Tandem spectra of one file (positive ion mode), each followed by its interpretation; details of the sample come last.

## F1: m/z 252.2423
large [>33%] at m/z 140.1430 [C9H18N+],153.1381 [C9H17N2+].
medium [8-33%] at m/z 195.1849 [C12H23N2+].
small [<8%] at m/z 180.1741 [C12H22N+],98.0963 [C6H12N+],138.1273 [C9H16N+],96.0806 [C6H10N+],155.1539,100.1117,235.2165,252.2447 [precursor],113.1070,99.0916,126.1270,195.1486.
C15H30N3+; most likely C15H29N3 as [M+H]+. No structure assigned. Confidence 0.98. Observed at 62.5 min.

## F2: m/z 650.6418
large [>33%] at m/z 632.6321 [C42H82NO2+],284.2943 [C18H38NO+].
medium [8-33%] at m/z 266.2837 [C18H36N+],614.6218 [C42H80NO+].
small [<8%] at m/z 302.3049 [C18H40NO2+],95.0854 [C7H11+],109.1010 [C8H13+],97.1012,123.1166,296.3305,366.3711,349.3448,111.1164,254.2837,331.3362,184.0724,312.3246,240.2664,536.4631.
C42H84NO3+; most likely C42H83NO3 as [M+H]+. No structure assigned. Likely class: Sphingolipids. Confidence 1.00. Observed at 62.7 min.

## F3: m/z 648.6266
large [>33%] at m/z 648.6283 [precursor],300.2897 [C18H38NO2+],282.2792 [C18H36NO+],264.2686 [C18H34N+].
medium [8-33%] at m/z 265.2532 [C18H33O+],630.6179 [C42H80NO2+].
small [<8%] at m/z 301.2932,252.2685 [C17H34N+],283.2824,349.3466 [C24H45O+],95.0856 [C7H11+],631.6224,97.1012 [C7H13+],109.1012 [C8H13+],135.1168 [C10H15+],366.3727 [C24H48NO+],123.1168,121.1012,266.2569,111.1169,612.6074,331.3360.
Level 3: Cer 18:1;O2/24:1 | C42H81NO3 | [M+H]+. Observed at 63.2 min.

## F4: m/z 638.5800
large [>33%] at m/z 267.2675 [C18H35O+],323.3300 [C22H43O+],620.6298,604.6370,440.4439 [C28H58NO2+],396.3824 [C25H50NO2+],282.2505,283.2638 [C18H35O2+],296.3302 [C20H42N+],281.2463 [C18H33O2+].
medium [8-33%] at m/z 339.3232 [C22H43O2+],300.3250 [C19H42NO+],352.3917 [C24H50N+],382.3665 [C24H48NO2+],394.4417 [C27H56N+],311.2924 [C20H39O2+],356.3852,602.6185,550.5946,338.3122,564.6111,536.5784 [C36H74NO+].
Ion formula C41H77NNaO2+; adduct and structure open. Another ion of the same compound would help confirm this. Confidence 0.96. Observed at 63.3 min.

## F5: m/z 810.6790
large [>33%] at m/z 264.2680 [C18H34N+],265.2713.
medium [8-33%] at m/z 252.2679 [C17H34N+],253.2712,282.2785 [C18H36NO+].
small [<8%] at m/z 292.2992 [C20H38N+],283.2820,293.3023,633.6364,184.0729,631.6200,95.0853,266.2841,121.1009,109.1010,146.9811,97.1010,280.2984,135.1162,93.0699,267.2870,628.5957.
Level 3: HexCer 18:1;O2/24:1 | C48H91NO8 | [M+H]+. Observed at 63.4 min.

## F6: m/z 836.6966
large [>33%] at m/z 264.2680 [C18H34N+].
medium [8-33%] at m/z 292.2991 [C20H38N+],252.2678 [C17H34N+],656.6326 [C44H82NO2+],282.2785 [C18H36NO+],658.6478 [C44H84NO2+].
small [<8%] at m/z 653.6047 [C41H81O5+],280.2991 [C19H38N+],644.6322,184.0726,310.3090,674.6423,777.6017,146.9813,207.9975,266.2838,164.0078,695.5944,95.0853,109.1011,673.6093,97.1009.
HexCer 18:1;O2/26:2, C50H93NO8, [M+H]+; hexosylceramide by its class-specific fragments. Observed at 63.4 min.

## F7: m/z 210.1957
large [>33%] at m/z 153.1383 [C9H17N2+],138.1274 [C9H16N+].
medium [8-33%] at m/z 98.0963 [C6H12N+],210.1953 [precursor],113.1071 [C6H13N2+],193.1693 [C12H21N2+].
small [<8%] at m/z 96.0807 [C6H10N+],148.1114,164.1063,168.1380,150.0910,150.1275,192.1387,149.1196,136.1122,153.1086,152.1060,167.1538,178.1232,168.1013,180.9530,186.1617.
C12H24N3+; most likely C12H23N3 as [M+H]+. No structure assigned. Confidence 0.85. Observed at 63.5 min.

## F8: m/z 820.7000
large [>33%] at m/z 264.2683 [C18H34N+],292.2995 [C20H38N+].
medium [8-33%] at m/z 252.2682 [C17H34N+],282.2789 [C18H36NO+],280.2995 [C19H38N+],310.3102 [C20H40NO+].
small [<8%] at m/z 642.6537 [C44H84NO+],184.0732,95.0855,121.1010,640.6381,266.2840,109.1011,97.1012,135.1167,294.3152,658.6492.
C50H94NO7+; most likely C50H95NO8 as [M+H-H2O]+. No structure assigned. Confidence 0.97. Observed at 63.9 min.

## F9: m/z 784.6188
large [>33%] at m/z 393.3352 [C25H45O3+],395.3510 [C25H47O3+],421.3664 [C27H49O3+].
medium [8-33%] at m/z 184.0728 [C5H15NO4P+],392.2917,390.2756 [C20H41NO4P+],95.0854 [C7H11+],339.2887 [C21H39O3+],294.3144 [C20H40N+],109.1010 [C8H13+].
small [<8%] at m/z 364.2603 [C18H39NO4P+],97.1010 [C7H13+],121.1009 [C9H13+],135.1166 [C10H15+],123.1165 [C9H15+],292.2994 [C20H38N+],321.3138,111.1165,149.1321,266.2837,319.2992,107.0852.
Ion formula C45H87NO7P+; adduct and structure open. Confidence 1.00. Observed at 63.9 min.

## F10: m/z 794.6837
large [>33%] at m/z 264.2682 [C18H34N+].
medium [8-33%] at m/z 292.2994 [C20H38N+],252.2682 [C17H34N+],282.2787 [C18H36NO+].
small [<8%] at m/z 616.6379 [C42H82NO+],632.6326,614.6227,368.3882,602.6231,280.2992,310.3100,794.6779 [precursor],266.2840.
C48H92NO7+; most likely C48H93NO8 as [M+H-H2O]+. No structure assigned. Confidence 0.98. Observed at 64.0 min.

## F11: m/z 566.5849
large [>33%] at m/z 267.2677 [C18H35O+].
medium [8-33%] at m/z 566.5833 [precursor],300.3254 [C19H42NO+],548.5758 [C37H74NO+],282.3151 [C19H40N+].
small [<8%] at m/z 239.2365,295.2990,95.0854,97.1011,537.5773,268.2715,296.3302,211.2052,109.1010,536.5747,510.4117,123.1164,111.1165,323.3295.
C37H76NO2+; most likely C37H75NO2 as [M+H]+. No structure assigned. Confidence 0.91. Observed at 64.0 min.

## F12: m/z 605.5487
large [>33%] at m/z 95.0854 [C7H11+],109.1010 [C8H13+],97.1010 [C7H13+].
medium [8-33%] at m/z 123.1166 [C9H15+],121.1009 [C9H13+],135.1165 [C10H15+],111.1166 [C8H15+],265.2520 [C18H33O+],149.1320 [C11H17+],137.1320 [C10H17+],107.0853 [C8H11+],93.0697 [C7H9+],96.0887,267.2674 [C18H35O+],151.1479 [C11H19+],247.2414 [C18H31+].
small [<8%] at m/z 165.1633 [C12H21+],110.1044,163.1478 [C12H19+],588.6542,266.2551,125.1320 [C9H17+].
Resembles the [M+H-H2O]+ spectrum of DG 34:1 (m/z 577.5190); the precursor differs by +C2H4. 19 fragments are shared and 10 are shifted. That gives C39H73O4+. The scaffold is a hypothesis. Observed at 64.0 min.

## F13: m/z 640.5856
large [>33%] at m/z 454.4608 [C29H60NO2+],408.4552 [C28H58N+],398.3982 [C25H52NO2+].
medium [8-33%] at m/z 352.3926 [C24H50N+],622.6506.
small [<8%] at m/z 606.6524,468.4772 [C30H62NO2+],296.3307 [C20H42N+],426.4288 [C27H56NO2+],412.4126 [C26H54NO2+],482.4905,368.3872,130.1223,424.4499,384.3824,380.4228,142.1222,594.6121,355.3804,496.5132,552.5676,524.5449.
Ion formula C39H78NO5+; adduct and structure open. Confidence 0.99. Observed at 64.2 min.

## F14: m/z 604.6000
large [>33%] at m/z 264.2679 [C18H34N+].
medium [8-33%] at m/z 292.2991 [C20H38N+],282.2784 [C18H36NO+],252.2678 [C17H34N+].
small [<8%] at m/z 586.5919 [C40H76NO+],310.3100,280.2987,340.3561,574.5919,95.0853.
[M+H-H2O]+ of Cer 18:1;O2/22:0, C40H79NO3 (rule-based lipid annotation). Observed at 64.2 min.

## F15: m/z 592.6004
large [>33%] at m/z 592.5986 [precursor].
medium [8-33%] at m/z 564.6064 [C38H78NO+],265.2519 [C18H33O+].
small [<8%] at m/z 574.5922 [C39H76NO+],293.2828 [C20H37O+],295.2993 [C20H39O+],109.1012 [C8H13+],95.0854 [C7H11+],123.1167 [C9H15+],237.2214 [C16H29O+],111.1166 [C8H15+],97.0647 [C6H9O+],97.1011 [C7H13+],321.3128 [C22H41O+],326.3410 [C21H44NO+],298.3107 [C19H40NO+],536.4605,312.3623 [C21H46N+],137.1314 [C10H17+],121.1014 [C9H13+],126.1276 [C8H16N+],252.2666 [C17H34N+].
Ion formula C39H78NO2+; adduct and structure open. Confidence 0.98. Observed at 64.4 min.

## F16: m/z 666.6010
large [>33%] at m/z 341.3038 [C21H41O3+],365.3038 [C23H41O3+].
medium [8-33%] at m/z 631.5654 [C41H75O4+],95.0853 [C7H11+],311.2953 [C20H39O2+],291.2687 [C20H35O+],109.1008 [C8H13+].
small [<8%] at m/z 648.6243,123.1161 [C9H15+],97.1014 [C7H13+],485.8131,660.5784,629.5845,345.8739,243.9075,389.1829,98.0742,516.2736,356.3844,492.4348,529.5545,336.1737.
DG 18:0_20:2, C41H76O5, [M+NH4]+; diacylglycerol by its class-specific fragments. Observed at 64.4 min.

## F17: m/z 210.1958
large [>33%] at m/z 153.1384 [C9H17N2+],138.1275 [C9H16N+].
medium [8-33%] at m/z 210.1958 [precursor],98.0964 [C6H12N+],113.1072 [C6H13N2+].
small [<8%] at m/z 193.1697 [C12H21N2+],148.1114,150.0913,96.0809 [C6H10N+],164.1066,150.1272 [C10H16N+],149.1194,192.1373,136.1124,153.1097,178.1230,152.1061,151.1226,168.1381,110.0966,202.8628.
C12H24N3+; most likely C12H23N3 as [M+H]+. No structure assigned. Confidence 0.85. Observed at 64.6 min.

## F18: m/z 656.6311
large [>33%] at m/z 264.2684 [C18H34N+].
medium [8-33%] at m/z 282.2791 [C18H36NO+],292.2998 [C20H38N+],252.2684 [C17H34N+].
small [<8%] at m/z 290.2841 [C20H36N+],262.2530 [C18H32N+],656.6306 [precursor],439.3777,638.6235,310.3103,95.0855,280.2995,109.1012,308.2946,121.1012.
Head-group and chain ions give ceramide: Cer 18:1;O2/26:2, C44H83NO3, [M+H-H2O]+. Observed at 64.6 min.

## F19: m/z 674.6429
large [>33%] at m/z 264.2686 [C18H34N+],311.2567 [C19H35O3+],570.5967 [C40H76N+],97.1009 [C7H13+],95.0851 [C7H11+],109.1013 [C8H13+].
medium [8-33%] at m/z 123.1166 [C9H15+],656.6147,336.3231,137.1324 [C10H17+],282.2784 [C18H36NO+],111.1167 [C8H15+],135.1165 [C10H15+],121.1007 [C9H13+],151.1488,471.4410 [C32H57NO+•],292.2985 [C20H38N+],660.5289,361.9970,133.0083,124.0436,302.3337.
Lipid: Cer 18:1;O2/26:2 (C44H83NO3, [M+H]+). Observed at 64.6 min.

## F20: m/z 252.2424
large [>33%] at m/z 140.1431 [C9H18N+],153.1383 [C9H17N2+].
medium [8-33%] at m/z 195.1850 [C12H23N2+],180.1742 [C12H22N+].
small [<8%] at m/z 138.1274 [C9H16N+],252.2442 [precursor],98.0964 [C6H12N+],155.1540,96.0807,99.0914,235.2169,100.1119,113.1071,126.1275.
C15H30N3+; most likely C15H29N3 as [M+H]+. No structure assigned. Confidence 0.98. Observed at 64.6 min.

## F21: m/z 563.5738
large [>33%] at m/z 563.5803 [precursor],109.1010 [C8H13+],123.1166 [C9H15+],97.1010 [C7H13+],95.0854 [C7H11+].
medium [8-33%] at m/z 149.1320 [C11H17+],111.1166 [C8H15+],125.0957 [C8H13O+],151.1479 [C11H19+],137.1321 [C10H17+],121.1008 [C9H13+],308.3305,125.1322 [C9H17+],107.0855 [C8H11+],191.1794 [C14H23+],545.5678 [C38H73O+],165.1631 [C12H21+].
small [<8%] at m/z 139.1115 [C9H15O+],135.1168 [C10H15+],544.5914,99.0803 [C6H11O+],324.3254.
C38H75O2+; most likely C38H74O2 as [M+H]+. No structure assigned. Confidence 0.94. Observed at 64.7 min.

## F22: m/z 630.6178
large [>33%] at m/z 262.2525 [C18H32N+].
medium [8-33%] at m/z 264.2680 [C18H34N+],280.2628 [C18H34NO+],250.2522 [C17H32N+],630.6161 [precursor].
small [<8%] at m/z 290.2834 [C20H36N+],282.2785 [C18H36NO+],612.6064 [C42H78NO+],252.2680,308.2941,95.0854,340.3565,109.1010,121.1009,368.3882,273.2567,236.2362,133.1007,135.1163,123.1164,107.0855,97.1010.
Level 3: Cer 42:2;O2 | C42H81NO3 | [M+H-H2O]+. Observed at 64.9 min.

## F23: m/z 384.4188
large [>33%] at m/z 384.4189 [precursor],338.3772 [C23H48N+].
medium [8-33%] at m/z 272.2942 [C17H38NO+],254.2836 [C17H36N+],256.2992 [C17H38N+].
small [<8%] at m/z 255.2913,340.3930,103.0748,114.1274,240.2674,339.3856.
Ion formula C25H54NO+; adduct and structure open. Confidence 0.96. Observed at 64.9 min.

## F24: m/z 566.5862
large [>33%] at m/z 267.2679 [C18H35O+].
medium [8-33%] at m/z 548.5750 [C37H74NO+],300.3255 [C19H42NO+],282.3152 [C19H40N+],537.5795.
small [<8%] at m/z 538.5834,239.2365,295.2987,328.3572,95.0854,97.1010,109.1012,536.5741,296.3303,310.3096,272.2944,547.5610,356.3885,254.2840,310.3463,123.1168,111.1163.
C37H76NO2+; most likely C37H75NO2 as [M+H]+. No structure assigned. Confidence 0.91. Observed at 65.0 min.

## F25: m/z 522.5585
large [>33%] at m/z 522.5589 [precursor].
medium [8-33%] at m/z 294.3150 [C20H40N+],268.2996 [C18H38N+],504.5508 [C35H70N+].
small [<8%] at m/z 296.3305 [C20H42N+],266.2840 [C18H36N+],239.2367 [C16H31O+],272.2946 [C17H38NO+],267.2678 [C18H35O+],95.0854 [C7H11+],298.3101 [C19H40NO+],97.1010 [C7H13+],109.1011 [C8H13+],352.3925 [C24H50N+],300.3251 [C19H42NO+],200.2006 [C12H26NO+],210.2216 [C14H28N+],123.1167 [C9H15+],214.2163 [C13H28NO+],254.2842 [C17H36N+],340.3562 [C22H46NO+],111.1167 [C8H15+].
C35H72NO+; most likely C35H71NO as [M+H]+. No structure assigned. Confidence 0.73. Observed at 65.1 min.

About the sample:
Source: Homo sapiens
MS platform: LTQ Orbitrap Velos
Time: 12 h
Method: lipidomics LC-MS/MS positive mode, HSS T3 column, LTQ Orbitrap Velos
Material: primary human airway epithelial cells
Treatment: mock infection
Dataset: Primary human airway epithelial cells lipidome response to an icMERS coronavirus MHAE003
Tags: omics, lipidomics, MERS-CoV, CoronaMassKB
